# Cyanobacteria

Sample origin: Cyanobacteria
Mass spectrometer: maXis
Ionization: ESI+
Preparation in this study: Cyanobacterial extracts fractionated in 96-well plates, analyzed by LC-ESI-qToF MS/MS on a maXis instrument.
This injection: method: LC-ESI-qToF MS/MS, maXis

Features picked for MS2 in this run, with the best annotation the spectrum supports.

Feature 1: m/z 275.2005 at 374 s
111.0790 <213> "C7H11O+", 119.0852 <158> "C9H11+", 123.0816 <112> "C8H11O+", 135.0818 <238> "C9H11O+", 147.0846 <179>, 159.1154 <183> "C12H15+", 165.1255 <136> "C11H17O+", 171.1210 <250>, 175.1472 <130> "C13H19+", 181.1226 <179> "C11H17O2+ loss of C7H10", 183.1154 <152>, 189.1293 <217> "C13H17O+ loss of C5H10O", 191.1432 <912> "C13H19O+ loss of C5H8O", 215.1781 <175> "C16H23+ loss of C2H4O2", 217.1597 <268> "C15H21O+ loss of C3H6O", 219.1097 <132>, 238.8623 <118>, 248.9371 <146>, 257.1884 <753> "C18H25O+ loss of H2O", 258.1933 <152>, 273.1513 <164>, 275.2006 <999> "precursor"
-> Ion formula C18H27O2+; adduct and structure open.

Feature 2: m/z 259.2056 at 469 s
107.0872 <155> "C8H11+", 109.0626 <145>, 119.0863 <194> "C9H11+", 123.1153 <112> "C9H15+", 133.0987 <203>, 135.0792 <165> "C9H11O+", 135.1130 <271>, 137.0931 <151>, 145.1019 <163> "C11H13+", 147.1179 <178> "C11H15+", 159.1156 <159> "C12H15+", 161.1332 <298> "C12H17+ loss of C6H10O", 163.1120 <112> "C11H15O+ loss of C7H12", 171.1208 <205>, 175.1475 <999> "C13H19+ loss of C5H8O", 176.1512 <194>, 179.1733 <120>, 185.1297 <252>, 189.1642 <211> "C14H21+ loss of C4H6O", 201.1627 <335> "C15H21+ loss of C3H6O", 241.1945 <312> "C18H25+ loss of H2O", 259.2059 <982> "precursor"
-> Ion formula C18H27O+; adduct and structure open.
